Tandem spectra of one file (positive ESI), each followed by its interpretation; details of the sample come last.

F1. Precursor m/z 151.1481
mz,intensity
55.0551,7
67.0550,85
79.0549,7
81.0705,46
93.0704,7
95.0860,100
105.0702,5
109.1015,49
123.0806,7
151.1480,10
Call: Composition C11H19+; not identified further. Collision energy 27.5.
Peaks: 55.0551 C4H7+ loss of C7H12; 67.0550 C5H7+ loss of C6H12; 79.0549 C6H7+ loss of C5H12; 81.0705 C6H9+ loss of C5H10; 93.0704 C7H9+ loss of C4H10; 95.0860 C7H11+ loss of C4H8; 109.1015 C8H13+ loss of C3H6; 151.1480 C11H19+ precursor

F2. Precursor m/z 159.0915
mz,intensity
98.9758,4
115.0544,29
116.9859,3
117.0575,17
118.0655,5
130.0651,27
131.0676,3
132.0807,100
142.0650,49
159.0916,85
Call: Composition C10H11N2+; not identified further. Collision energy 27.5.
Peaks: 115.0544 C9H7+ loss of CH4N2; 117.0575 C8H7N+•; 118.0655 C8H8N+ loss of C2H3N; 130.0651 C9H8N+ loss of CH3N; 132.0807 C9H10N+ loss of HCN; 142.0650 C10H8N+ loss of NH3; 159.0916 C10H11N2+ precursor

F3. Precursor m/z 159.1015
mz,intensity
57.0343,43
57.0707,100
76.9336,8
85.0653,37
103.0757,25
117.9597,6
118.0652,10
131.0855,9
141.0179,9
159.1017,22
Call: Composition C8H15O3+; not identified further. Collision energy 27.5.
Possible structures (probability): 3-oxopropyl 3-methylbutanoate, CC(C)CC(=O)OCCC=O as [M+H]+: 0.07; pentanoic acid 2,3-dihydroxy-propyl ester, CCCCC(=O)OCC(O)CO as [M+H-H2O]+: 0.04; 1,3-dihydroxypropan-2-yl 3-methylbutanoate, CC(C)CC(=O)OC(CO)CO as [M+H-H2O]+: 0.03; something else: 0.86
Peaks: 57.0343 C3H5O+; 57.0707 C4H9+; 85.0653 C5H9O+ loss of C3H6O2; 103.0757 C5H11O2+ loss of C3H4O; 159.1017 C8H15O3+ precursor

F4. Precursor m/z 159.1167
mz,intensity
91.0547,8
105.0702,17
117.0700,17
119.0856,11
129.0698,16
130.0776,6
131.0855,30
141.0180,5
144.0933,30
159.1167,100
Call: Composition C12H15+; not identified further. Collision energy 27.5.
Peaks: 91.0547 C7H7+ loss of C5H8; 105.0702 C8H9+ loss of C4H6; 117.0700 C9H9+ loss of C3H6; 119.0856 C9H11+ loss of C3H4; 129.0698 C10H9+ loss of C2H6; 130.0776 C10H10+•; 131.0855 C10H11+ loss of C2H4; 144.0933 C11H12+•; 159.1167 C12H15+ precursor

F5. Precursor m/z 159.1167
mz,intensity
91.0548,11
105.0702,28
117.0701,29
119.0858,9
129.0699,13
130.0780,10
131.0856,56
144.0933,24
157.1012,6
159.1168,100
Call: Composition C12H15+; not identified further. Collision energy 27.5.
Peaks: 91.0548 C7H7+ loss of C5H8; 105.0702 C8H9+ loss of C4H6; 117.0701 C9H9+ loss of C3H6; 119.0858 C9H11+ loss of C3H4; 129.0699 C10H9+ loss of C2H6; 130.0780 C10H10+•; 131.0856 C10H11+ loss of C2H4; 144.0933 C11H12+•; 159.1168 C12H15+ precursor

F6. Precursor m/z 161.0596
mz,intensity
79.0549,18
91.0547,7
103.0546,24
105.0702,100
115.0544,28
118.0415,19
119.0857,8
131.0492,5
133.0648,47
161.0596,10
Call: Composition C10H9O2+; not identified further. Collision energy 27.5.
Possible structures for C10H8O2 [M+H]+ (probability): Viburtinal, Cc1cocc2c(C=O)ccc1-2: 0.09; 3-methyl-1-benzofuran-7-carbaldehyde, Cc1coc2c(C=O)cccc12: 0.04; something else: 0.87
Peaks: 79.0549 C6H7+ loss of C4H2O2; 91.0547 C7H7+ loss of C3H2O2; 103.0546 C8H7+ loss of C2H2O2; 105.0702 C8H9+ loss of C2O2; 115.0544 C9H7+ loss of CH2O2; 118.0415 C8H6O+•; 131.0492 C9H7O+ loss of CH2O; 133.0648 C9H9O+ loss of CO; 161.0596 C10H9O2+ precursor

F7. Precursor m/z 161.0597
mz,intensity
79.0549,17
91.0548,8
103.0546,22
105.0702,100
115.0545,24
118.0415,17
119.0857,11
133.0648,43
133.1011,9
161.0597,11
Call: Composition C10H9O2+; not identified further. Collision energy 27.5.
Possible structures for C10H8O2 [M+H]+ (probability): Viburtinal, Cc1cocc2c(C=O)ccc1-2: 0.09; 3-methyl-1-benzofuran-7-carbaldehyde, Cc1coc2c(C=O)cccc12: 0.04; something else: 0.87
Peaks: 79.0549 C6H7+ loss of C4H2O2; 91.0548 C7H7+ loss of C3H2O2; 103.0546 C8H7+ loss of C2H2O2; 105.0702 C8H9+ loss of C2O2; 115.0545 C9H7+ loss of CH2O2; 118.0415 C8H6O+•; 133.0648 C9H9O+ loss of CO; 161.0597 C10H9O2+ precursor

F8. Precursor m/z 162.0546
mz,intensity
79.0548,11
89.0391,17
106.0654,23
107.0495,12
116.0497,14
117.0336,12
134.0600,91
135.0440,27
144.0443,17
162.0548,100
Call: C9H8NO2+; most likely C9H7NO2 as [M+H]+. No structure assigned. Collision energy 27.5.
Peaks: 79.0548 C6H7+ loss of C3HNO2; 89.0391 C7H5+ loss of C2H3NO2; 106.0654 C7H8N+ loss of C2O2; 107.0495 C7H7O+ loss of C2HNO; 116.0497 C8H6N+ loss of CH2O2; 117.0336 C8H5O+ loss of CH3NO; 134.0600 C8H8NO+ loss of CO; 135.0440 C8H7O2+ loss of HCN; 144.0443 C9H6NO+ loss of H2O; 162.0548 C9H8NO2+ precursor

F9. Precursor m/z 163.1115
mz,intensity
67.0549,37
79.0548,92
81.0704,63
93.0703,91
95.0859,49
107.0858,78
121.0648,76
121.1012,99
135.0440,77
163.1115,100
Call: Composition C11H15O+; not identified further. Collision energy 27.5.
Peaks: 67.0549 C5H7+ loss of C6H8O; 79.0548 C6H7+ loss of C5H8O; 81.0704 C6H9+ loss of C5H6O; 93.0703 C7H9+ loss of C4H6O; 95.0859 C7H11+ loss of C4H4O; 107.0858 C8H11+ loss of C3H4O; 121.0648 C8H9O+ loss of C3H6; 121.1012 C9H13+ loss of C2H2O; 163.1115 C11H15O+ precursor

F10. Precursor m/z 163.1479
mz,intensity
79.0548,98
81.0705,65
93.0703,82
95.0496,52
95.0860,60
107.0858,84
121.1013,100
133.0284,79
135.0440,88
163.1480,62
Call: Composition C12H19+; not identified further. Collision energy 27.5.
Peaks: 79.0548 C6H7+ loss of C6H12; 81.0705 C6H9+ loss of C6H10; 93.0703 C7H9+ loss of C5H10; 95.0860 C7H11+ loss of C5H8; 107.0858 C8H11+ loss of C4H8; 121.1013 C9H13+ loss of C3H6; 163.1480 C12H19+ precursor

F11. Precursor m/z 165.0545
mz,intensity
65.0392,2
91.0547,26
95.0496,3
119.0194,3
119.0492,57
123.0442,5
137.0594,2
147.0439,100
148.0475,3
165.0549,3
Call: p-coumaric acid, C9H8O3, [M+H]+, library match (level 2). SMILES c1cc(O)ccc1C=CC(=O)O The isomer 3-hydroxycinnamic acid (O=C(O)C=Cc1cccc(O)c1) fits about as well. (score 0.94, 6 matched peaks). Collision energy 27.5.
Peaks: 65.0392 C5H5+; 91.0547 C7H7+ loss of C2H2O3; 95.0496 C6H7O+ loss of C3H2O2; 119.0492 C8H7O+ loss of CH2O2; 123.0442 C7H7O2+ loss of C2H2O; 147.0439 C9H7O2+ loss of H2O; 165.0549 C9H9O3+ precursor

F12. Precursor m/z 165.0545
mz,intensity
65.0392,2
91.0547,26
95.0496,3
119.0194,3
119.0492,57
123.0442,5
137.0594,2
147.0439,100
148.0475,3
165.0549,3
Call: [M+H]+ of p-coumaric acid (C9H8O3); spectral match. O=C(O)C=Cc1ccc(O)cc1 Could also be 3-hydroxycinnamic acid (O=C(O)C=Cc1cccc(O)c1). Compound class: Phenylpropanoids and polyketides > Cinnamic acids and derivatives. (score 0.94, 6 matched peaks). Collision energy 27.5.
Peaks: 65.0392 C5H5+; 91.0547 C7H7+ loss of C2H2O3; 95.0496 C6H7O+ loss of C3H2O2; 119.0492 C8H7O+ loss of CH2O2; 123.0442 C7H7O2+ loss of C2H2O; 147.0439 C9H7O2+ loss of H2O; 165.0549 C9H9O3+ precursor

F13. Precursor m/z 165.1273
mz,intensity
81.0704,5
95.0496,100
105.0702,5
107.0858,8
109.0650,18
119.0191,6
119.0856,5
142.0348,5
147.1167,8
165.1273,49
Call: Composition C11H17O+; not identified further. Collision energy 27.5.
Peaks: 81.0704 C6H9+ loss of C5H8O; 95.0496 C6H7O+ loss of C5H10; 105.0702 C8H9+ loss of C3H8O; 107.0858 C8H11+ loss of C3H6O; 109.0650 C7H9O+ loss of C4H8; 119.0856 C9H11+ loss of C2H6O; 147.1167 C11H15+ loss of H2O; 165.1273 C11H17O+ precursor

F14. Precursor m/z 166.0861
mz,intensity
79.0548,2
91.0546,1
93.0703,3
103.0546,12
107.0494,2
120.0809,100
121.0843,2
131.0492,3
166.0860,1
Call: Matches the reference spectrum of Phenylalanine. Formula C9H11NO2, ion [M+H]+, structure NC(Cc1ccccc1)C(=O)O. (Carboxylic acids and derivatives). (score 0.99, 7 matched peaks). Collision energy 27.5.
Peaks: 79.0548 C6H7+ loss of C3H5NO2; 91.0546 C7H7+ loss of C2H5NO2; 93.0703 C7H9+ loss of C2H3NO2; 103.0546 C8H7+ loss of CH5NO2; 107.0494 C7H7O+ loss of C2H5NO; 120.0809 C8H10N+ loss of CH2O2; 131.0492 C9H7O+ loss of H2O + NH3; 166.0860 C9H12NO2+ precursor

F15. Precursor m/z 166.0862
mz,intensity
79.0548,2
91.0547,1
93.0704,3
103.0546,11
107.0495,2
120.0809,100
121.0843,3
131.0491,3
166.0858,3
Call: [M+H]+, C9H11NO2, c1cccc(CC(N)C(=O)O)c1, Phenylalanine [level 2]. Compound class: Organic acids and derivatives / Carboxylic acids and derivatives. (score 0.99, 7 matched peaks). Collision energy 27.5.
Peaks: 79.0548 C6H7+ loss of C3H5NO2; 91.0547 C7H7+ loss of C2H5NO2; 93.0704 C7H9+ loss of C2H3NO2; 103.0546 C8H7+ loss of CH5NO2; 107.0495 C7H7O+ loss of C2H5NO; 120.0809 C8H10N+ loss of CH2O2; 131.0491 C9H7O+ loss of H2O + NH3; 166.0858 C9H12NO2+ precursor

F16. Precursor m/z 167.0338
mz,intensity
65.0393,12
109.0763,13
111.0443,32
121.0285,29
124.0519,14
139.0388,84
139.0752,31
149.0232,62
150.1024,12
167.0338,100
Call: Composition C8H7O4+; not identified further. Collision energy 27.5.
Peaks: 65.0393 C5H5+; 111.0443 C6H7O2+ loss of C2O2; 121.0285 C7H5O2+ loss of CH2O2; 139.0388 C7H7O3+ loss of CO; 149.0232 C8H5O3+ loss of H2O; 167.0338 C8H7O4+ precursor

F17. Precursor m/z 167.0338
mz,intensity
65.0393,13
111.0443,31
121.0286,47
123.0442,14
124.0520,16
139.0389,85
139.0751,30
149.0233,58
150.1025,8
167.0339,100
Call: Composition C8H7O4+; not identified further. Collision energy 27.5.
Peaks: 65.0393 C5H5+; 111.0443 C6H7O2+ loss of C2O2; 121.0286 C7H5O2+ loss of CH2O2; 123.0442 C7H7O2+ loss of CO2; 139.0389 C7H7O3+ loss of CO; 149.0233 C8H5O3+ loss of H2O; 167.0339 C8H7O4+ precursor

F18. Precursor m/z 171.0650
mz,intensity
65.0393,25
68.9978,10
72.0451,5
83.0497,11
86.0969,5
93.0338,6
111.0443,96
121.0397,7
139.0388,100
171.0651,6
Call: C8H11O4+; most likely C8H10O4 as [M+H]+. No structure assigned. Collision energy 27.5.
Peaks: 65.0393 C5H5+; 68.9978 C3HO2+; 83.0497 C5H7O+ loss of C3H4O3; 93.0338 C6H5O+ loss of C2H6O3; 111.0443 C6H7O2+ loss of C2H4O2; 139.0388 C7H7O3+ loss of CH4O; 171.0651 C8H11O4+ precursor

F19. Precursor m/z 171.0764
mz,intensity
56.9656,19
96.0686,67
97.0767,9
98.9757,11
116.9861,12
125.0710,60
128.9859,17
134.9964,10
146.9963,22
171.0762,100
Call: C7H11N2O3+; most likely C7H10N2O3 as [M+H]+. No structure assigned. Collision energy 27.5.
Possible structures for C7H10N2O3 [M+H]+ (probability): 1-methyl-5-imidazolelactic acid, Cn1cncc1CC(O)C(=O)O: 0.14; 2-hydroxy-3-(1-methylimidazol-4-yl)propanoic acid, Cn1cnc(CC(O)C(=O)O)c1: 0.06; something else: 0.80
Peaks: 97.0767 C5H9N2+ loss of C2H2O3; 125.0710 C6H9N2O+ loss of CH2O2; 171.0762 C7H11N2O3+ precursor

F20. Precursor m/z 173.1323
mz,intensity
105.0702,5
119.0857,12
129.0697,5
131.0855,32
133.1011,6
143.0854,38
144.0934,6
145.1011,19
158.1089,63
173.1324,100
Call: Composition C13H17+; not identified further. Collision energy 27.5.
Peaks: 105.0702 C8H9+ loss of C5H8; 119.0857 C9H11+ loss of C4H6; 129.0697 C10H9+ loss of C3H8; 131.0855 C10H11+ loss of C3H6; 133.1011 C10H13+ loss of C3H4; 143.0854 C11H11+ loss of C2H6; 145.1011 C11H13+ loss of C2H4; 158.1089 C12H14+•; 173.1324 C13H17+ precursor

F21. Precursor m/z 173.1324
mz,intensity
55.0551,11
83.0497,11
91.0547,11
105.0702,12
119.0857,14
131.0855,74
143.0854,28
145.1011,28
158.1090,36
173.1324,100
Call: Composition C13H17+; not identified further. Collision energy 27.5.
Peaks: 55.0551 C4H7+; 91.0547 C7H7+ loss of C6H10; 105.0702 C8H9+ loss of C5H8; 119.0857 C9H11+ loss of C4H6; 131.0855 C10H11+ loss of C3H6; 143.0854 C11H11+ loss of C2H6; 145.1011 C11H13+ loss of C2H4; 158.1090 C12H14+•; 173.1324 C13H17+ precursor

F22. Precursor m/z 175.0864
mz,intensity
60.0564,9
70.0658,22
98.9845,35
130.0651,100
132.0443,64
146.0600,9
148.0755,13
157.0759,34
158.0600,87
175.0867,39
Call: Composition C10H11N2O+; not identified further. Collision energy 27.5.
Peaks: 70.0658 C4H8N+; 130.0651 C9H8N+ loss of CH3NO; 132.0443 C8H6NO+ loss of C2H5N; 146.0600 C9H8NO+ loss of CH3N; 148.0755 C9H10NO+ loss of HCN; 157.0759 C10H9N2+ loss of H2O; 158.0600 C10H8NO+ loss of NH3; 175.0867 C10H11N2O+ precursor

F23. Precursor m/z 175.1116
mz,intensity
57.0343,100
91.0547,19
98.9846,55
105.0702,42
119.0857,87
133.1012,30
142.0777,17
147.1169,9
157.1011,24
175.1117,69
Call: Composition C12H15O+; not identified further. Collision energy 27.5.
Peaks: 57.0343 C3H5O+; 91.0547 C7H7+ loss of C5H8O; 105.0702 C8H9+ loss of C4H6O; 119.0857 C9H11+ loss of C3H4O; 133.1012 C10H13+ loss of C2H2O; 142.0777 C11H10+•; 147.1169 C11H15+ loss of CO; 157.1011 C12H13+ loss of H2O; 175.1117 C12H15O+ precursor

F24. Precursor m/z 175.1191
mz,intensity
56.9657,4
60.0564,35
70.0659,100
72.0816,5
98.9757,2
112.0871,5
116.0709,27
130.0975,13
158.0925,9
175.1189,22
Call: C6H14N4O2, seen as [M+H]+. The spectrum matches Arginine, C(CNC(=N)N)CC(N)C(=O)O (MSI level 2). Belongs to Organic acids and derivatives > Carboxylic acids and derivatives. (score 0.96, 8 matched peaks). Collision energy 27.5.
Peaks: 70.0659 C4H8N+; 72.0816 C4H10N+; 112.0871 C5H10N3+ loss of CH5NO2; 116.0709 C5H10NO2+ (piece *CCCC(N)C(=O)O); 130.0975 C5H12N3O+ loss of CH3NO; 158.0925 C6H12N3O2+ loss of NH3; 175.1189 C6H15N4O2+ precursor

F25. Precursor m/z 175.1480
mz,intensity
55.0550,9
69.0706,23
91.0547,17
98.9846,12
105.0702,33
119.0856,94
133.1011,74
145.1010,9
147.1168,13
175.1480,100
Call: Composition C13H19+; not identified further. Collision energy 27.5.
Possible structures for C13H20O [M+H-H2O]+ (probability): 2,5,5-trimethyl-1,3,6,7-tetrahydronaphthalen-2-ol, CC1(O)CC=C2C(=CCCC2(C)C)C1: 0.12; CC1=CC2=CC(O)CC(C)(C)C2CC1 (in silico): 0.03; something else: 0.85
Peaks: 55.0550 C4H7+; 69.0706 C5H9+; 91.0547 C7H7+ loss of C6H12; 105.0702 C8H9+ loss of C5H10; 119.0856 C9H11+ loss of C4H8; 133.1011 C10H13+ loss of C3H6; 145.1010 C11H13+ loss of C2H6; 147.1168 C11H15+ loss of C2H4; 175.1480 C13H19+ precursor

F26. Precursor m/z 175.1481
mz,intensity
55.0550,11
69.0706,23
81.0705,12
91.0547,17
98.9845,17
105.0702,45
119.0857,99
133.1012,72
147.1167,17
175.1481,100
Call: Composition C13H19+; not identified further. Collision energy 27.5.
Possible structures for C13H20O [M+H-H2O]+ (probability): 2,5,5-trimethyl-1,3,6,7-tetrahydronaphthalen-2-ol, CC1(O)CC=C2C(=CCCC2(C)C)C1: 0.12; CC1=CC2=CC(O)CC(C)(C)C2CC1 (in silico): 0.03; something else: 0.85
Peaks: 55.0550 C4H7+; 69.0706 C5H9+; 81.0705 C6H9+ loss of C7H10; 91.0547 C7H7+ loss of C6H12; 105.0702 C8H9+ loss of C5H10; 119.0857 C9H11+ loss of C4H8; 133.1012 C10H13+ loss of C3H6; 147.1167 C11H15+ loss of C2H4; 175.1481 C13H19+ precursor

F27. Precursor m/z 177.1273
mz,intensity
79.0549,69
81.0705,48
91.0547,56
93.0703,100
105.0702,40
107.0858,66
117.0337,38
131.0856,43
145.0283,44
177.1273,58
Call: Composition C12H17O+; not identified further. Collision energy 27.5.
Peaks: 79.0549 C6H7+ loss of C6H10O; 81.0705 C6H9+ loss of C6H8O; 91.0547 C7H7+ loss of C5H10O; 93.0703 C7H9+ loss of C5H8O; 105.0702 C8H9+ loss of C4H8O; 107.0858 C8H11+ loss of C4H6O; 131.0856 C10H11+ loss of C2H6O; 177.1273 C12H17O+ precursor

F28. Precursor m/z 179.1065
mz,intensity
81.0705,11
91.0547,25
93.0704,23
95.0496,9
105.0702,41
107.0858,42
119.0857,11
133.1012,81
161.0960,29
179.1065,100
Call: C11H15O2+; most likely C11H14O2 as [M+H]+. No structure assigned. Collision energy 27.5.
Possible structures (probability): Loliolide, CC1(C)CC(O)CC2(C)OC(=O)C=C12 as [M+H-H2O]+: 0.19; 4a,7-dimethyl-6,8a-dihydro-5H-chromen-2-one, CC1=CC2OC(=O)C=CC2(C)CC1 as [M+H]+: 0.04; something else: 0.77
Peaks: 81.0705 C6H9+ loss of C5H6O2; 91.0547 C7H7+ loss of C4H8O2; 93.0704 C7H9+ loss of C4H6O2; 95.0496 C6H7O+ loss of C5H8O; 105.0702 C8H9+ loss of C3H6O2; 107.0858 C8H11+ loss of C3H4O2; 119.0857 C9H11+ loss of C2H4O2; 133.1012 C10H13+ loss of CH2O2; 161.0960 C11H13O+ loss of H2O; 179.1065 C11H15O2+ precursor

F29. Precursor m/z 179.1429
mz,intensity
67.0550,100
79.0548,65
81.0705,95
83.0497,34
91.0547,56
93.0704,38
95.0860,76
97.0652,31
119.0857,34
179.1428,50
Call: Composition C12H19O+; not identified further. Collision energy 27.5.
Peaks: 67.0550 C5H7+; 79.0548 C6H7+; 81.0705 C6H9+ loss of C6H10O; 83.0497 C5H7O+ loss of C7H12; 91.0547 C7H7+ loss of C5H12O; 93.0704 C7H9+ loss of C5H10O; 95.0860 C7H11+ loss of C5H8O; 97.0652 C6H9O+ loss of C6H10; 119.0857 C9H11+ loss of C3H8O; 179.1428 C12H19O+ precursor

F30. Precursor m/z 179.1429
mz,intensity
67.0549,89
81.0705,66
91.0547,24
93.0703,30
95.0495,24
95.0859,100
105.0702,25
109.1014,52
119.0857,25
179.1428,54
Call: Composition C12H19O+; not identified further. Collision energy 27.5.
Peaks: 67.0549 C5H7+; 81.0705 C6H9+ loss of C6H10O; 91.0547 C7H7+ loss of C5H12O; 93.0703 C7H9+ loss of C5H10O; 95.0495 C6H7O+ loss of C6H12; 95.0859 C7H11+ loss of C5H8O; 105.0702 C8H9+ loss of C4H10O; 109.1014 C8H13+ loss of C4H6O; 119.0857 C9H11+ loss of C3H8O; 179.1428 C12H19O+ precursor

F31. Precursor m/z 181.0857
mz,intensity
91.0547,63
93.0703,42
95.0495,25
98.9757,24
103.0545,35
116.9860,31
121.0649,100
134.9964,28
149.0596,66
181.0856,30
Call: Composition C10H13O3+; not identified further. Collision energy 27.5.
Peaks: 91.0547 C7H7+ loss of C3H6O3; 93.0703 C7H9+ loss of C3H4O3; 95.0495 C6H7O+ loss of C4H6O2; 103.0545 C8H7+ loss of C2H6O3; 121.0649 C8H9O+ loss of C2H4O2; 149.0596 C9H9O2+ loss of CH4O; 181.0856 C10H13O3+ precursor

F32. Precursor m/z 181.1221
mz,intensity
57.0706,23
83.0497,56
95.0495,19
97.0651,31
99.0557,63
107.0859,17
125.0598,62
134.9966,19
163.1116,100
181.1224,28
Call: C11H17O2+; most likely C11H16O2 as [M+H]+. No structure assigned. Collision energy 27.5.
Peaks: 57.0706 C4H9+; 83.0497 C5H7O+ loss of C6H10O; 95.0495 C6H7O+ loss of C5H10O; 97.0651 C6H9O+ loss of C5H8O; 107.0859 C8H11+ loss of C3H6O2; 125.0598 C7H9O2+ loss of C4H8; 163.1116 C11H15O+ loss of H2O; 181.1224 C11H17O2+ precursor

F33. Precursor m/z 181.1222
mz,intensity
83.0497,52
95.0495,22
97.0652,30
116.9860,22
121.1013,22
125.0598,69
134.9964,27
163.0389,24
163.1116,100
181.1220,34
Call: Composition C11H17O2+; not identified further. Collision energy 27.5.
Peaks: 83.0497 C5H7O+ loss of C6H10O; 95.0495 C6H7O+ loss of C5H10O; 97.0652 C6H9O+ loss of C5H8O; 121.1013 C9H13+ loss of C2H4O2; 125.0598 C7H9O2+ loss of C4H8; 163.1116 C11H15O+ loss of H2O; 181.1220 C11H17O2+ precursor

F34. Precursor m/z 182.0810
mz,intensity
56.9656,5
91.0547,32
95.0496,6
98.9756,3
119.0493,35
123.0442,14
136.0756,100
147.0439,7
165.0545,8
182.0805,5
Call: [M+H]+ of Tyrosine (C9H11NO3); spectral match. NC(Cc1ccc(O)cc1)C(=O)O The spectrum does not separate it from 3-Hydroxyphenylalanine (NC(Cc1cccc(O)c1)C(=O)O). Collision energy 27.5.
Peaks: 91.0547 C7H7+ loss of C2H5NO3; 95.0496 C6H7O+ loss of C3H5NO2; 119.0493 C8H7O+ loss of CH5NO2; 123.0442 C7H7O2+ loss of C2H5NO; 136.0756 C8H10NO+ loss of CH2O2; 147.0439 C9H7O2+ loss of H2O + NH3; 165.0545 C9H9O3+ loss of NH3; 182.0805 C9H12NO3+ precursor

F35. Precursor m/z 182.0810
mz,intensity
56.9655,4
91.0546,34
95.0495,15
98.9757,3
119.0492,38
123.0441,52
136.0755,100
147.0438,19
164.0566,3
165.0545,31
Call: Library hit: Tyrosine; C9H11NO3; [M+H]+; NC(Cc1ccc(O)cc1)C(=O)O. Collision energy 27.5.
Peaks: 91.0546 C7H7+ loss of C2H5NO3; 95.0495 C6H7O+ loss of C3H5NO2; 119.0492 C8H7O+ loss of CH5NO2; 123.0441 C7H7O2+ loss of C2H5NO; 136.0755 C8H10NO+ loss of CH2O2; 147.0438 C9H7O2+ loss of H2O + NH3; 165.0545 C9H9O3+ loss of NH3

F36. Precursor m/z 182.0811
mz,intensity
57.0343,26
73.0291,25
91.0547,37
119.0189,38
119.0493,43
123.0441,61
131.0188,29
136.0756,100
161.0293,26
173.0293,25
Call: Composition C9H12NO3+; not identified further. Collision energy 27.5.
Possible structures for C9H11NO3 [M+H]+ (probability): Tyrosine, NC(Cc1ccc(O)cc1)C(=O)O: 0.28; o-Tyrosine, NC(Cc1ccccc1O)C(=O)O: 0.05; 3-Hydroxyphenylalanine, NC(Cc1cccc(O)c1)C(=O)O: 0.04; something else: 0.63
Peaks: 57.0343 C3H5O+; 73.0291 C3H5O2+; 91.0547 C7H7+ loss of C2H5NO3; 119.0493 C8H7O+ loss of CH5NO2; 123.0441 C7H7O2+ loss of C2H5NO; 136.0756 C8H10NO+ loss of CH2O2

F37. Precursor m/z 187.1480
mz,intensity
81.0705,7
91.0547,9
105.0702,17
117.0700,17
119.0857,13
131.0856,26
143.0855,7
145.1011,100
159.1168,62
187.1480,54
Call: Composition C14H19+; not identified further. Collision energy 27.5.
Peaks: 81.0705 C6H9+; 91.0547 C7H7+ loss of C7H12; 105.0702 C8H9+ loss of C6H10; 117.0700 C9H9+ loss of C5H10; 119.0857 C9H11+ loss of C5H8; 131.0856 C10H11+ loss of C4H8; 143.0855 C11H11+ loss of C3H8; 145.1011 C11H13+ loss of C3H6; 159.1168 C12H15+ loss of C2H4; 187.1480 C14H19+ precursor

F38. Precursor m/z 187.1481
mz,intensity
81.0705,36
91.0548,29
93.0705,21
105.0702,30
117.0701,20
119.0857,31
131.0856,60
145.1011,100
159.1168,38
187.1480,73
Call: Composition C14H19+; not identified further. Collision energy 27.5.
Peaks: 81.0705 C6H9+; 91.0548 C7H7+ loss of C7H12; 93.0705 C7H9+ loss of C7H10; 105.0702 C8H9+ loss of C6H10; 117.0701 C9H9+ loss of C5H10; 119.0857 C9H11+ loss of C5H8; 131.0856 C10H11+ loss of C4H8; 145.1011 C11H13+ loss of C3H6; 159.1168 C12H15+ loss of C2H4; 187.1480 C14H19+ precursor

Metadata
Study organism: Cyperus rotundus
Acquired on: Q Exactive
Data set: Reference metabolome of Cyperus rotundus, several tissues, redundant spectra removed
